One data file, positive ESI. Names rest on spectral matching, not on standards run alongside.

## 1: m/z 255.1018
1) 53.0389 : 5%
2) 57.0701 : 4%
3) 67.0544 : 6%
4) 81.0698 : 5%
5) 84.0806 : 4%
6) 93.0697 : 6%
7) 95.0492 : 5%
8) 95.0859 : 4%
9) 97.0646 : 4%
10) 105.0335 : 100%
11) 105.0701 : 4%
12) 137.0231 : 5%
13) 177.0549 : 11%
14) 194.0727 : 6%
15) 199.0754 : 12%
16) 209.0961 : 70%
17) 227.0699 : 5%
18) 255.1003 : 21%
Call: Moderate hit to Ketoprofen, CC(C(=O)O)c1cccc(C(=O)c2ccccc2)c1; C16H14O3 as [M+H]+. The formula is firmer than the structure. Eluted at 4.8 min.
Peak formulas, by exact mass: 255.1003 = C16H15O3+ precursor; 209.0961 = C15H13O+ loss of CH2O2; 199.0754 = C13H11O2+ loss of C3H4O; 177.0549 = C10H9O3+ loss of C6H6; 105.0335 = C7H5O+; 95.0492 = C6H7O+; 93.0697 = C7H9+; 53.0389 = C4H5+

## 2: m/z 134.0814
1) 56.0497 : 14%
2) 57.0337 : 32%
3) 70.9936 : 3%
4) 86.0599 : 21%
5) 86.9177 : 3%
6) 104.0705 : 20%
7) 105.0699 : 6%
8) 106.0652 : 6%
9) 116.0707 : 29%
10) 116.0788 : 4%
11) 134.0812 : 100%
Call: Likely formula C5H11NO3 ([M+H]+, ion C5H12NO3+). Estimated probability 0.94. Eluted at 4.7 min.
Chance of each structure for C5H11NO3 [M+H]+: [4-(hydroxymethyl)-1,3-oxazolidin-4-yl]methanol, OCC1(CO)COCN1, p=0.30; 6-amino-1,3-dioxepan-5-ol, NC1COCOCC1O, p=0.05; other, p=0.65
Peak formulas, by exact mass: 134.0812 = C5H12NO3+ precursor; 116.0707 = C5H10NO2+ loss of H2O; 104.0705 = C4H10NO2+ loss of CH2O; 86.0599 = C4H8NO+ loss of CH4O2; 57.0337 = C3H5O+ loss of C2H7NO2; 56.0497 = C3H6N+ loss of C2H6O3

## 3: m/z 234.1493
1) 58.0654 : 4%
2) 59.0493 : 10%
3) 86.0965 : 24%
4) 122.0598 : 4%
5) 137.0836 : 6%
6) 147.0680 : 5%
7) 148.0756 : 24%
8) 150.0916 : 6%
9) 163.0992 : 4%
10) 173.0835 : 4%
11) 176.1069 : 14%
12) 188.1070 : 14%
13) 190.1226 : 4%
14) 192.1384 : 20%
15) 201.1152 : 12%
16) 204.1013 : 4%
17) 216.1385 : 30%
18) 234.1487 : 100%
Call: Ion formula C14H20NO2+; adduct and structure open. Estimated probability 0.93. Eluted at 4.8 min.
Peak formulas, by exact mass: 234.1487 = C14H20NO2+ precursor; 216.1385 = C14H18NO+ loss of H2O; 204.1013 = C12H14NO2+ loss of C2H6; 201.1152 = C13H15NO+•; 192.1384 = C12H18NO+ loss of C2H2O; 190.1226 = C12H16NO+ loss of C2H4O; 188.1070 = C12H14NO+ loss of C2H6O; 176.1069 = C11H14NO+ loss of C3H6O; 173.0835 = C11H11NO+•; 163.0992 = C10H13NO+•; 150.0916 = C9H12NO+ loss of C5H8O; 148.0756 = C9H10NO+ loss of C5H10O; 147.0680 = C9H9NO+•; 137.0836 = C8H11NO+•; 122.0598 = C7H8NO+; 86.0965 = C5H12N+; 59.0493 = C3H7O+; 58.0654 = C3H8N+

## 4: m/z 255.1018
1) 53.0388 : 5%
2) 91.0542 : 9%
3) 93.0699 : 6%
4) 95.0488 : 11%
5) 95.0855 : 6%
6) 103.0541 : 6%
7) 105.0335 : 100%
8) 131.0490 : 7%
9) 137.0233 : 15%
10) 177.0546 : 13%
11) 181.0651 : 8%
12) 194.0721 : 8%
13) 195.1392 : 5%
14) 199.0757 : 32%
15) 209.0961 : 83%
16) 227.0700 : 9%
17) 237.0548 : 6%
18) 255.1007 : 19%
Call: Formula C16H14O3, ion [M+H]+. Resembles Ketoprofen (CC(C(=O)O)c1cccc(C(=O)c2ccccc2)c1) but not peak for peak; possibly an isomer. Eluted at 4.7 min.
Peak formulas, by exact mass: 255.1007 = C16H15O3+ precursor; 209.0961 = C15H13O+ loss of CH2O2; 199.0757 = C13H11O2+ loss of C3H4O; 177.0546 = C10H9O3+ loss of C6H6; 131.0490 = C9H7O+; 105.0335 = C7H5O+; 103.0541 = C8H7+; 95.0488 = C6H7O+; 93.0699 = C7H9+; 91.0542 = C7H7+; 53.0388 = C4H5+

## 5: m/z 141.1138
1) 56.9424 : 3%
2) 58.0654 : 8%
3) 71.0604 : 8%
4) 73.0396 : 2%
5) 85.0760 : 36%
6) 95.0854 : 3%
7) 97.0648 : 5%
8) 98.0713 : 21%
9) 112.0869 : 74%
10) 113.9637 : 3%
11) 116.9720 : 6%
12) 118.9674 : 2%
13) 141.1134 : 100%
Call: [M+H]+, C6H12N4, C1N2CN3CN1CN(C2)C3, Methenamine [level 2]. Eluted at 4.8 min.
Peak formulas, by exact mass: 141.1134 = C6H13N4+ precursor; 112.0869 = C5H10N3+ loss of CH3N; 98.0713 = C4H8N3+ loss of C2H5N; 85.0760 = C4H9N2+ loss of C2H4N2; 71.0604 = C3H7N2+ loss of C3H6N2; 58.0654 = C3H8N+ loss of C3H5N3

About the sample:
Organism or sample type: Mus musculus
Acquired on: Q Exactive
Study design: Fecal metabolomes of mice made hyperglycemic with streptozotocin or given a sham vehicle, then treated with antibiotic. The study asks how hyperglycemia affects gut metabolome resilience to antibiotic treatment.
Material: feces
Strain: C57BL/6J
Method: Q Exactive
Dataset: Hyperglycemic Gut Antibiotic Resilience
Keywords: amoxicillin, streptozotocin, mice, hyperglycemia
Repository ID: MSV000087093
